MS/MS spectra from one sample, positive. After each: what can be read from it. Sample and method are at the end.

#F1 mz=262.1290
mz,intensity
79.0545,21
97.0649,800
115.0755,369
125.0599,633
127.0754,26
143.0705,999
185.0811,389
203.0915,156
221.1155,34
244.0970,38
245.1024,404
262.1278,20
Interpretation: Composition C11H20NO6+; not identified further. RT 339 s.
Assigned peaks: 97.0649 C6H9O+ (loss of C5H11NO5) | 115.0755 C6H11O2+ (loss of C5H9NO4) | 125.0599 C7H9O2+ (loss of C4H11NO4) | 143.0705 C7H11O3+ (loss of C4H9NO3) | 185.0811 C9H13O4+ (loss of C2H7NO2) | 203.0915 C9H15O5+ (loss of C2H5NO) | 245.1024 C11H17O6+ (loss of NH3) | 262.1278 C11H20NO6+ (precursor)

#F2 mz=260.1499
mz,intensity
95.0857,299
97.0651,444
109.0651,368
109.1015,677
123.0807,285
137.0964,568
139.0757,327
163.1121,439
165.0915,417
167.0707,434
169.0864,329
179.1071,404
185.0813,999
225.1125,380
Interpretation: Composition C12H22NO5+; not identified further. RT 226 s.
Assigned peaks: 95.0857 C7H11+ (loss of C5H11NO5) | 97.0651 C6H9O+ (loss of C6H13NO4) | 109.0651 C7H9O+ (loss of C5H13NO4) | 109.1015 C8H13+ (loss of C4H9NO5) | 137.0964 C9H13O+ (loss of C3H9NO4) | 139.0757 C8H11O2+ (loss of C4H11NO3) | 163.1121 C11H15O+ (loss of CH7NO4) | 165.0915 C10H13O2+ (loss of C2H9NO3) | 167.0707 C9H11O3+ (loss of C3H11NO2) | 169.0864 C9H13O3+ (loss of C3H9NO2) | 179.1071 C11H15O2+ (loss of CH7NO3) | 185.0813 C9H13O4+ (loss of C3H9NO) | 225.1125 C12H17O4+ (loss of H2O + NH3)

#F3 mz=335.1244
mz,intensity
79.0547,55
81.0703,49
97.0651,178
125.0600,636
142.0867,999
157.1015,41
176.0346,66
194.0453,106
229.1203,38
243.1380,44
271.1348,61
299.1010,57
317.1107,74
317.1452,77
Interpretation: Tentative composition C16H19N2O6+. RT 248 s.
Assigned peaks: 79.0547 C6H7+ | 81.0703 C6H9+ | 97.0651 C6H9O+ | 125.0600 C7H9O2+ | 142.0867 C7H12NO2+ (loss of C9H7NO4) | 157.1015 C12H13+ (loss of C4H6N2O6) | 176.0346 C9H6NO3+ (loss of C7H13NO3) | 194.0453 C9H8NO4+ (loss of C7H11NO2)

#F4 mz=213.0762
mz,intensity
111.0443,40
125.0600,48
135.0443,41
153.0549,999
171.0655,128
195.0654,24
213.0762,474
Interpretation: Ion C10H13O5+, likely [M+H]+ of C10H12O5; structure open. RT 208 s.
Assigned peaks: 111.0443 C6H7O2+ (loss of C4H6O3) | 125.0600 C7H9O2+ (loss of C3H4O3) | 135.0443 C8H7O2+ (loss of C2H6O3) | 153.0549 C8H9O3+ (loss of C2H4O2) | 171.0655 C8H11O4+ (loss of C2H2O) | 213.0762 C10H13O5+ (precursor)
Chance of each structure for C10H12O5 [M+H]+: Asperlin, CC(=O)OC1C=CC(=O)OC1C1OC1C 36% | (5-oxo-4,10-dioxatricyclo[5.2.1.02,6]decan-8-yl) acetate, CC(=O)OC1CC2OC1C1C(=O)OCC21 4% | CC(=O)OC1CC2OC(=O)CC2C1C=O 3% | something else 57%

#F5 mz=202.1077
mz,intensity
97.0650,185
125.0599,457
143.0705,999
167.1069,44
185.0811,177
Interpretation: Composition C9H16NO4+; not identified further. RT 281 s.
Assigned peaks: 97.0650 C6H9O+ (loss of C3H7NO3) | 125.0599 C7H9O2+ (loss of C2H7NO2) | 143.0705 C7H11O3+ (loss of C2H5NO) | 185.0811 C9H13O4+ (loss of NH3)

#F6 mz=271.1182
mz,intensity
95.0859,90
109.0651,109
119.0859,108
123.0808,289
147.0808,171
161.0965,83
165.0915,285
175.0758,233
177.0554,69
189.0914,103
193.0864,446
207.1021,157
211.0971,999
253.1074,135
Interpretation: Composition C13H19O6+; not identified further. RT 250 s.
Assigned peaks: 95.0859 C7H11+ (loss of C6H8O6) | 109.0651 C7H9O+ (loss of C6H10O5) | 119.0859 C9H11+ (loss of C4H8O6) | 147.0808 C10H11O+ (loss of C3H8O5) | 161.0965 C11H13O+ (loss of C2H6O5) | 165.0915 C10H13O2+ (loss of C3H6O4) | 175.0758 C11H11O2+ (loss of C2H8O4) | 177.0554 C10H9O3+ (loss of C3H10O3) | 189.0914 C12H13O2+ (loss of CH6O4) | 193.0864 C11H13O3+ (loss of C2H6O3) | 207.1021 C12H15O3+ (loss of CH2O2 + H2O) | 211.0971 C11H15O4+ (loss of C2H4O2) | 253.1074 C13H17O5+ (loss of H2O)

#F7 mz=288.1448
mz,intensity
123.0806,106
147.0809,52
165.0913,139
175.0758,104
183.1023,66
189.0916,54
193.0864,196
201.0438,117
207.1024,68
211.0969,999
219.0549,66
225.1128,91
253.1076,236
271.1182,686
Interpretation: Ion C13H22NO6+, likely [M+NH4]+ of C13H18O6; structure open. RT 250 s.
Assigned peaks: 147.0809 C10H11O+ (loss of C3H11NO5) | 165.0913 C10H13O2+ (loss of C3H9NO4) | 175.0758 C11H11O2+ (loss of C2H11NO4) | 183.1023 C10H15O3+ (loss of C3H7NO3) | 189.0916 C12H13O2+ (loss of CH9NO4) | 193.0864 C11H13O3+ (loss of C2H9NO3) | 207.1024 C12H15O3+ (loss of CH7NO3) | 211.0969 C11H15O4+ (loss of C2H7NO2) | 225.1128 C12H17O4+ (loss of CH5NO2) | 253.1076 C13H17O5+ (loss of H2O + NH3) | 271.1182 C13H19O6+ (loss of NH3)

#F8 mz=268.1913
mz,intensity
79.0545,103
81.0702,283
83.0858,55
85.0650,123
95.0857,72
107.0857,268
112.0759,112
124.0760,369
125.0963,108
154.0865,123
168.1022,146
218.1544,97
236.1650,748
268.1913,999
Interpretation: Composition C15H26NO3+; not identified further. RT 281 s.
Assigned peaks: 79.0545 C6H7+ (loss of C9H19NO3) | 81.0702 C6H9+ (loss of C9H17NO3) | 83.0858 C6H11+ (loss of C9H15NO3) | 85.0650 C5H9O+ (loss of C10H17NO2) | 95.0857 C7H11+ (loss of C8H15NO3) | 107.0857 C8H11+ (loss of C7H15NO3) | 112.0759 C6H10NO+ (loss of C9H16O2) | 124.0760 C7H10NO+ (loss of C8H16O2) | 125.0963 C8H13O+ (loss of C7H13NO2) | 154.0865 C8H12NO2+ (loss of C7H14O) | 168.1022 C9H14NO2+ (loss of C6H12O) | 218.1544 C14H20NO+ (loss of CH6O2) | 236.1650 C14H22NO2+ (loss of CH4O) | 268.1913 C15H26NO3+ (precursor)

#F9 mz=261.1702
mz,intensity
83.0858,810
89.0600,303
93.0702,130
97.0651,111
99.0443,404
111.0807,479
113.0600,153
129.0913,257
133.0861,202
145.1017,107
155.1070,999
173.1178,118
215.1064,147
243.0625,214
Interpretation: Composition C13H25O5+; not identified further. RT 299 s.
Assigned peaks: 83.0858 C6H11+ (loss of C7H14O5) | 89.0600 C4H9O2+ (loss of C9H16O3) | 93.0702 C7H9+ (loss of C6H16O5) | 97.0651 C6H9O+ (loss of C7H16O4) | 99.0443 C5H7O2+ (loss of C8H18O3) | 111.0807 C7H11O+ (loss of C6H14O4) | 113.0600 C6H9O2+ (loss of C7H16O3) | 129.0913 C7H13O2+ (loss of C6H12O3) | 133.0861 C6H13O3+ (loss of C7H12O2) | 145.1017 C11H13+ (loss of C2H12O5) | 155.1070 C9H15O2+ (loss of C4H10O3) | 173.1178 C9H17O3+ (loss of C4H8O2)

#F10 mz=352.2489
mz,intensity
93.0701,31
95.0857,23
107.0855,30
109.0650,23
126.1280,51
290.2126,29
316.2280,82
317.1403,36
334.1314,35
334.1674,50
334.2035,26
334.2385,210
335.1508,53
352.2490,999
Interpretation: Composition C20H34NO4+; not identified further. RT 307 s.
Assigned peaks: 93.0701 C7H9+ | 95.0857 C7H11+ | 107.0855 C8H11+ | 109.0650 C7H9O+ | 126.1280 C8H16N+ | 290.2126 C18H28NO2+ (loss of C2H6O2) | 316.2280 C20H30NO2+ (loss of 2 H2O) | 334.2385 C20H32NO3+ (loss of H2O) | 352.2490 C20H34NO4+ (precursor)

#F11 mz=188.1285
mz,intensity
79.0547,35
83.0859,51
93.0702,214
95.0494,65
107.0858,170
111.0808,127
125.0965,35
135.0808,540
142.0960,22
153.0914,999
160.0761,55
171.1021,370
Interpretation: Level 3: related to the [M+NH4]+ ion of gamma-Octanolactone, CCCCC1CCC(=O)O1, with +CO (+27.9949 Da). So [M+NH4]+ of C9H14O3. The formula is firmer than the structure. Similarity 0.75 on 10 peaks. RT 232 s.
Assigned peaks: 79.0547 C6H7+ (loss of C3H11NO3) | 83.0859 C6H11+ (loss of C3H7NO3) | 95.0494 C6H7O+ (loss of C3H11NO2) | 107.0858 C8H11+ (loss of CH7NO3) | 111.0808 C7H11O+ (loss of C2H7NO2) | 125.0965 C8H13O+ (loss of CH5NO2) | 135.0808 C9H11O+ (loss of 2 H2O + NH3) | 153.0914 C9H13O2+ (loss of H2O + NH3) | 171.1021 C9H15O3+ (loss of NH3)

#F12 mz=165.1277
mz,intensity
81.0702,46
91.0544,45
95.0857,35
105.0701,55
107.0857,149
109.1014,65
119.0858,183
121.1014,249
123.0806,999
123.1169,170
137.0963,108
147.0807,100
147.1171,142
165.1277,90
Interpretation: Composition C11H17O+; not identified further. RT 290 s.
Assigned peaks: 81.0702 C6H9+ (loss of C5H8O) | 91.0544 C7H7+ (loss of C4H10O) | 105.0701 C8H9+ (loss of C3H8O) | 107.0857 C8H11+ (loss of C3H6O) | 109.1014 C8H13+ (loss of C3H4O) | 119.0858 C9H11+ (loss of C2H6O) | 123.1169 C9H15+ (loss of C2H2O) | 137.0963 C9H13O+ (loss of C2H4) | 147.1171 C11H15+ (loss of H2O) | 165.1277 C11H17O+ (precursor)

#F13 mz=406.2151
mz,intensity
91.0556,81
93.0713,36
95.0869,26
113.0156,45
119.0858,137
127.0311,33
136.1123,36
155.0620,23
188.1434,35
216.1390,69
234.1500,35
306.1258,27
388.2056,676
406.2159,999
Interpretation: Ion C23H33ClNO3+, likely [M+H]+ of C23H32ClNO3; structure open. RT 338 s.
Assigned peaks: 113.0156 C6H6Cl+ | 119.0858 C9H11+ | 127.0311 C7H8Cl+ | 136.1123 C9H14N+ | 188.1434 C13H18N+ | 216.1390 C14H18NO+ (loss of C9H15ClO2) | 234.1500 C14H20NO2+ (loss of C9H13ClO) | 388.2056 C23H31ClNO2+ (loss of H2O) | 406.2159 C23H33ClNO3+ (precursor)
Chance of each structure for C23H32ClNO3 [M+H]+: halichlorine, CC1C=CC(O)C=C(Cl)CCOC(=O)C2=CCC3CCCC4(CCCC14)N3C2 19% | something else 81%

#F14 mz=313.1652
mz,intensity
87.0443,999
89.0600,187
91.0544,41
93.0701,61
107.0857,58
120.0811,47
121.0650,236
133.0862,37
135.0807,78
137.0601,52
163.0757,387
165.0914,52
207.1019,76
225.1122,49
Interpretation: Ion C16H25O6+, likely [M+H]+ of C16H24O6; structure open. RT 335 s.
Assigned peaks: 87.0443 C4H7O2+ | 89.0600 C4H9O2+ | 91.0544 C7H7+ | 93.0701 C7H9+ | 107.0857 C8H11+ | 121.0650 C8H9O+ (loss of C8H16O5) | 135.0807 C9H11O+ (loss of C7H14O5) | 137.0601 C8H9O2+ (loss of C8H16O4) | 163.0757 C10H11O2+ (loss of C6H14O4) | 165.0914 C10H13O2+ (loss of C6H12O4) | 207.1019 C12H15O3+ (loss of C4H10O3) | 225.1122 C12H17O4+ (loss of C4H8O2)

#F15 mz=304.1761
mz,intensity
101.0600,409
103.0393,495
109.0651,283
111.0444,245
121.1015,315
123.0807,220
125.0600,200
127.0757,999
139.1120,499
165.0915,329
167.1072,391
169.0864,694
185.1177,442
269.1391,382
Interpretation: Composition C14H26NO6+; not identified further. RT 225 s.
Assigned peaks: 101.0600 C5H9O2+ | 103.0393 C4H7O3+ | 109.0651 C7H9O+ (loss of C7H17NO5) | 111.0444 C6H7O2+ (loss of C8H19NO4) | 125.0600 C7H9O2+ (loss of C7H17NO4) | 127.0757 C7H11O2+ (loss of C7H15NO4) | 139.1120 C9H15O+ (loss of C5H11NO5) | 165.0915 C10H13O2+ (loss of C4H13NO4) | 167.1072 C10H15O2+ (loss of C4H11NO4) | 169.0864 C9H13O3+ (loss of C5H13NO3) | 185.1177 C10H17O3+ (loss of C4H9NO3) | 269.1391 C14H21O5+ (loss of H2O + NH3)

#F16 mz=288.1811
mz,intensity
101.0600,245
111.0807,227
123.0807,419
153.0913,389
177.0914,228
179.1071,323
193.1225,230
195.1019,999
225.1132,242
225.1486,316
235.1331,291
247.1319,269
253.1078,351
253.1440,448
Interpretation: Ion C14H26NO5+, likely [M+NH4]+ of C14H22O5; structure open. RT 311 s.
Assigned peaks: 101.0600 C5H9O2+ (loss of C9H17NO3) | 111.0807 C7H11O+ (loss of C7H15NO4) | 153.0913 C9H13O2+ (loss of C5H13NO3) | 177.0914 C11H13O2+ (loss of C3H13NO3) | 179.1071 C11H15O2+ (loss of C3H11NO3) | 193.1225 C12H17O2+ (loss of C2H9NO3) | 195.1019 C11H15O3+ (loss of C3H11NO2) | 225.1132 C12H17O4+ (loss of C2H9NO) | 225.1486 C13H21O3+ (loss of CH5NO2) | 235.1331 C14H19O3+ (loss of 2 H2O + NH3) | 253.1440 C14H21O4+ (loss of H2O + NH3)

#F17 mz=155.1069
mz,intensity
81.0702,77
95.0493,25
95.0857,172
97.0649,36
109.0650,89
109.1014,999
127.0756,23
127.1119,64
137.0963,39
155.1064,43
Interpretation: Composition C9H15O2+; not identified further. RT 309 s.
Assigned peaks: 81.0702 C6H9+ (loss of C3H6O2) | 95.0857 C7H11+ (loss of C2H4O2) | 109.0650 C7H9O+ (loss of C2H6O) | 109.1014 C8H13+ (loss of CH2O2) | 127.1119 C8H15O+ (loss of CO) | 155.1064 C9H15O2+ (precursor)

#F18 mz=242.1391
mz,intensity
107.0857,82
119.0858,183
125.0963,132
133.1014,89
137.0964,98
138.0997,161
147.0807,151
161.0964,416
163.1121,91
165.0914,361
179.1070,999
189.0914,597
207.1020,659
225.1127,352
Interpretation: Composition C12H20NO4+; not identified further. RT 334 s.
Assigned peaks: 107.0857 C8H11+ (loss of C4H9NO4) | 119.0858 C9H11+ (loss of C3H9NO4) | 125.0963 C8H13O+ (loss of C4H7NO3) | 133.1014 C10H13+ (loss of C2H7NO4) | 137.0964 C9H13O+ (loss of C3H7NO3) | 147.0807 C10H11O+ (loss of C2H9NO3) | 161.0964 C11H13O+ (loss of CH7NO3) | 163.1121 C11H15O+ (loss of CH5NO3) | 165.0914 C10H13O2+ (loss of C2H7NO2) | 179.1070 C11H15O2+ (loss of CH5NO2) | 189.0914 C12H13O2+ (loss of 2 H2O + NH3) | 207.1020 C12H15O3+ (loss of H2O + NH3) | 225.1127 C12H17O4+ (loss of NH3)

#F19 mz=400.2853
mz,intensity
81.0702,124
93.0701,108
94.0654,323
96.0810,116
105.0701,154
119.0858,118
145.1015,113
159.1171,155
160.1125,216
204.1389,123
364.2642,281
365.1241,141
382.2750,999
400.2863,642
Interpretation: Ion C25H38NO3+, likely [M+H]+ of C25H37NO3; structure open. RT 256 s.
Assigned peaks: 81.0702 C6H9+ | 93.0701 C7H9+ | 94.0654 C6H8N+ | 96.0810 C6H10N+ | 105.0701 C8H9+ | 119.0858 C9H11+ | 145.1015 C11H13+ | 159.1171 C12H15+ | 160.1125 C11H14N+ | 204.1389 C13H18NO+ (loss of C12H20O2) | 364.2642 C25H34NO+ (loss of 2 H2O) | 382.2750 C25H36NO2+ (loss of H2O) | 400.2863 C25H38NO3+ (precursor)

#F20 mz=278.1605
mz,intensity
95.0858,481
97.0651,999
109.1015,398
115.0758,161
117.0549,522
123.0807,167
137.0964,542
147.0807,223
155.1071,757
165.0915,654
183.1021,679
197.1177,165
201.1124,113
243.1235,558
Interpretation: Composition C12H24NO6+; not identified further. RT 229 s.
Assigned peaks: 95.0858 C7H11+ (loss of C5H13NO6) | 97.0651 C6H9O+ (loss of C6H15NO5) | 109.1015 C8H13+ (loss of C4H11NO6) | 115.0758 C6H11O2+ (loss of C6H13NO4) | 117.0549 C5H9O3+ (loss of C7H15NO3) | 137.0964 C9H13O+ (loss of C3H11NO5) | 147.0807 C10H11O+ (loss of C2H13NO5) | 155.1071 C9H15O2+ (loss of C3H9NO4) | 165.0915 C10H13O2+ (loss of C2H11NO4) | 183.1021 C10H15O3+ (loss of C2H9NO3) | 197.1177 C11H17O3+ (loss of CH7NO3) | 201.1124 C10H17O4+ (loss of C2H7NO2) | 243.1235 C12H19O5+ (loss of H2O + NH3)

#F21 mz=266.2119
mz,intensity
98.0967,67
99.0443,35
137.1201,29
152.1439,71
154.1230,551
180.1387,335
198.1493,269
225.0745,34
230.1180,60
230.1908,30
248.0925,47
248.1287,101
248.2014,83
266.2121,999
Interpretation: Composition C16H28NO2+; not identified further. RT 218 s.
Assigned peaks: 98.0967 C6H12N+ (loss of C10H16O2) | 99.0443 C5H7O2+ (loss of C11H21N) | 152.1439 C10H18N+ (loss of C6H10O2) | 154.1230 C9H16NO+ (loss of C7H12O) | 180.1387 C11H18NO+ (loss of C5H10O) | 198.1493 C11H20NO2+ (loss of C5H8) | 230.1908 C16H24N+ (loss of 2 H2O) | 248.2014 C16H26NO+ (loss of H2O) | 266.2121 C16H28NO2+ (precursor)

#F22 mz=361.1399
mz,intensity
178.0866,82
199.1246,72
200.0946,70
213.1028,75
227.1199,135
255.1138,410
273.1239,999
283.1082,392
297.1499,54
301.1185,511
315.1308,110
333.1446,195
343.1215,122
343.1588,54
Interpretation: Ion C18H21N2O6+, likely [M+H]+ of C18H20N2O6; structure open. RT 328 s.
Assigned peaks: 178.0866 C10H12NO2+ (loss of C8H9NO4) | 213.1028 C13H13N2O+ (loss of C5H8O5) | 255.1138 C15H15N2O2+ (loss of C3H6O4) | 273.1239 C15H17N2O3+ (loss of C3H4O3) | 283.1082 C16H15N2O3+ (loss of C2H6O3) | 301.1185 C16H17N2O4+ (loss of C2H4O2) | 333.1446 C17H21N2O5+ (loss of CO)
Chance of each structure for C18H20N2O6 [M+H]+: CC1=C(CCC(=O)O)C(=Cc2[nH]c(C=O)c(C)c2CCC(=O)O)NC1=O (in silico) 9% | Cc1c(-c2[nH]c(C=O)c(CCC(=O)O)c2C)[nH]c(C=O)c1CCC(=O)O (in silico) 3% | Cc1c(C=O)[nH]c(-c2[nH]c(C=O)c(C)c2CCC(=O)O)c1CCC(=O)O (in silico) 3% | something else 85%

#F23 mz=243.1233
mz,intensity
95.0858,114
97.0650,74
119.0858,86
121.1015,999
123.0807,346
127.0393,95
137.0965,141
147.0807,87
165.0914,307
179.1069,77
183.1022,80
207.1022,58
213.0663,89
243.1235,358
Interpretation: Ion C12H19O5+, likely [M+H]+ of C12H18O5; structure open. RT 259 s.
Assigned peaks: 95.0858 C7H11+ (loss of C5H8O5) | 97.0650 C6H9O+ (loss of C6H10O4) | 119.0858 C9H11+ (loss of C3H8O5) | 127.0393 C6H7O3+ (loss of C6H12O2) | 137.0965 C9H13O+ (loss of C3H6O4) | 147.0807 C10H11O+ (loss of C2H8O4) | 165.0914 C10H13O2+ (loss of C2H6O3) | 179.1069 C11H15O2+ (loss of CH2O2 + H2O) | 183.1022 C10H15O3+ (loss of C2H4O2) | 207.1022 C12H15O3+ (loss of 2 H2O) | 243.1235 C12H19O5+ (precursor)

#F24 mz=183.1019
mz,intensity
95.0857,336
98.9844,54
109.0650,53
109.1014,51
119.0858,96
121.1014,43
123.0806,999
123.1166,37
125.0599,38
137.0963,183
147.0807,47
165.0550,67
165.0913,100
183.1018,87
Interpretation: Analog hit: Cantharidin | CC12C(=O)OC(=O)C1(C)C1CCC2O1 | [M+H]+ | delta -13.9793 | +H2 -O. That gives C10H14O3 ([M+H]+). The formula is firmer than the structure. RT 323 s.
Assigned peaks: 95.0857 C7H11+ (loss of C3H4O3) | 109.0650 C7H9O+ (loss of C3H6O2) | 109.1014 C8H13+ (loss of C2H2O3) | 119.0858 C9H11+ (loss of CH2O2 + H2O) | 125.0599 C7H9O2+ (loss of C3H6O) | 137.0963 C9H13O+ (loss of CH2O2) | 165.0913 C10H13O2+ (loss of H2O) | 183.1018 C10H15O3+ (precursor)

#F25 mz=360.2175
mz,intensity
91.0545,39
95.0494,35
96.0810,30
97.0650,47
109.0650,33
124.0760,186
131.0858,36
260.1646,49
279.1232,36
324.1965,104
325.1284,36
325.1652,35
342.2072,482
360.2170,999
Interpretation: Composition C21H30NO4+; not identified further. RT 339 s.
Assigned peaks: 91.0545 C7H7+ | 95.0494 C6H7O+ | 96.0810 C6H10N+ | 97.0650 C6H9O+ | 109.0650 C7H9O+ | 124.0760 C7H10NO+ | 131.0858 C10H11+ | 260.1646 C16H22NO2+ (loss of C5H8O2) | 324.1965 C21H26NO2+ (loss of 2 H2O) | 342.2072 C21H28NO3+ (loss of H2O) | 360.2170 C21H30NO4+ (precursor)

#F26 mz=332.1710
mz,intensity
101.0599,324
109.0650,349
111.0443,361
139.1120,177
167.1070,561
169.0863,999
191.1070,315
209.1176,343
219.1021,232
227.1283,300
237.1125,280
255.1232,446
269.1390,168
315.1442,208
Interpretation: Ion C15H26NO7+, likely [M+NH4]+ of C15H22O7; structure open. RT 332 s.
Assigned peaks: 101.0599 C5H9O2+ | 109.0650 C7H9O+ | 111.0443 C6H7O2+ | 139.1120 C9H15O+ (loss of C6H11NO6) | 167.1070 C10H15O2+ (loss of C5H11NO5) | 169.0863 C9H13O3+ (loss of C6H13NO4) | 191.1070 C12H15O2+ (loss of C3H11NO5) | 209.1176 C12H17O3+ (loss of C3H9NO4) | 219.1021 C13H15O3+ (loss of C2H11NO4) | 227.1283 C12H19O4+ (loss of C3H7NO3) | 237.1125 C13H17O4+ (loss of C2H9NO3) | 255.1232 C13H19O5+ (loss of C2H7NO2) | 269.1390 C14H21O5+ (loss of CH5NO2) | 315.1442 C15H23O7+ (loss of NH3)

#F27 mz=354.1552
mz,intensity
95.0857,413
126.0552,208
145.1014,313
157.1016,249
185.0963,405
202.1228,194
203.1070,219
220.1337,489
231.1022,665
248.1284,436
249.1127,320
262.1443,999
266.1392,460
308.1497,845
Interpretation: Composition C17H24NO7+; not identified further. RT 297 s.
Assigned peaks: 95.0857 C7H11+ | 126.0552 C6H8NO2+ | 145.1014 C11H13+ | 157.1016 C12H13+ (loss of C5H11NO7) | 185.0963 C13H13O+ (loss of C4H11NO6) | 202.1228 C13H16NO+ (loss of C4H8O6) | 203.1070 C13H15O2+ (loss of C4H9NO5) | 220.1337 C13H18NO2+ (loss of C4H6O5) | 231.1022 C14H15O3+ (loss of C3H9NO4) | 248.1284 C14H18NO3+ (loss of C3H6O4) | 249.1127 C14H17O4+ (loss of C3H7NO3) | 262.1443 C15H20NO3+ (loss of C2H4O4) | 266.1392 C14H20NO4+ (loss of C3H4O3) | 308.1497 C16H22NO5+ (loss of CH2O2)

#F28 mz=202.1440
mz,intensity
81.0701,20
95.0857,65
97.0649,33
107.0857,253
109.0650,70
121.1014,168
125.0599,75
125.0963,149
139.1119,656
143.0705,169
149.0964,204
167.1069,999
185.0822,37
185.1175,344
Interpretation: Level 3: related to the [M+NH4]+ ion of gamma-Octanolactone, CCCCC1CCC(=O)O1, with +C2H2O (+42.0106 Da). Ion C10H20NO3+, neutral C10H16O3. The scaffold is a hypothesis. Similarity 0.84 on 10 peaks. RT 286 s.
Assigned peaks: 81.0701 C6H9+ (loss of C4H11NO3) | 97.0649 C6H9O+ (loss of C4H11NO2) | 107.0857 C8H11+ (loss of C2H9NO3) | 109.0650 C7H9O+ (loss of C3H11NO2) | 125.0599 C7H9O2+ (loss of C3H11NO) | 125.0963 C8H13O+ (loss of C2H7NO2) | 139.1119 C9H15O+ (loss of CH5NO2) | 149.0964 C10H13O+ (loss of 2 H2O + NH3) | 167.1069 C10H15O2+ (loss of H2O + NH3) | 185.1175 C10H17O3+ (loss of NH3)

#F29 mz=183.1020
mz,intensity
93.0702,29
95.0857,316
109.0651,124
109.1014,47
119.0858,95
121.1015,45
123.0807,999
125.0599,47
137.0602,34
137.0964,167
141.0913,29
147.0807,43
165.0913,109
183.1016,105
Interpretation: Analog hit: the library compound | COc1ccc(OC)c(CCN)c1 | [M+H]+ | delta +0.9840 | +O -HN. Likely C10H14O3, observed as [M+H]+. The scaffold is a hypothesis. RT 214 s.
Assigned peaks: 93.0702 C7H9+ (loss of C3H6O3) | 95.0857 C7H11+ (loss of C3H4O3) | 109.0651 C7H9O+ (loss of C3H6O2) | 109.1014 C8H13+ (loss of C2H2O3) | 119.0858 C9H11+ (loss of CH2O2 + H2O) | 125.0599 C7H9O2+ (loss of C3H6O) | 137.0964 C9H13O+ (loss of CH2O2) | 141.0913 C8H13O2+ (loss of C2H2O) | 147.0807 C10H11O+ (loss of 2 H2O) | 165.0913 C10H13O2+ (loss of H2O) | 183.1016 C10H15O3+ (precursor)

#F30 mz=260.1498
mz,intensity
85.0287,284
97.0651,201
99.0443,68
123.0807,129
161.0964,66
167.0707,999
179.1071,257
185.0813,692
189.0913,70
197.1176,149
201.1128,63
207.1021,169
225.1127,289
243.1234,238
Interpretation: Composition C12H22NO5+; not identified further. RT 249 s.
Assigned peaks: 85.0287 C4H5O2+ (loss of C8H17NO3) | 97.0651 C6H9O+ (loss of C6H13NO4) | 99.0443 C5H7O2+ (loss of C7H15NO3) | 161.0964 C11H13O+ (loss of CH9NO4) | 167.0707 C9H11O3+ (loss of C3H11NO2) | 179.1071 C11H15O2+ (loss of CH7NO3) | 185.0813 C9H13O4+ (loss of C3H9NO) | 189.0913 C12H13O2+ (loss of H9NO3) | 197.1176 C11H17O3+ (loss of CH5NO2) | 201.1128 C10H17O4+ (loss of C2H5NO) | 207.1021 C12H15O3+ (loss of 2 H2O + NH3) | 225.1127 C12H17O4+ (loss of H2O + NH3) | 243.1234 C12H19O5+ (loss of NH3)

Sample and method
Source given for the study: environmental samples
Mass spectrometer: Q Exactive
Preparation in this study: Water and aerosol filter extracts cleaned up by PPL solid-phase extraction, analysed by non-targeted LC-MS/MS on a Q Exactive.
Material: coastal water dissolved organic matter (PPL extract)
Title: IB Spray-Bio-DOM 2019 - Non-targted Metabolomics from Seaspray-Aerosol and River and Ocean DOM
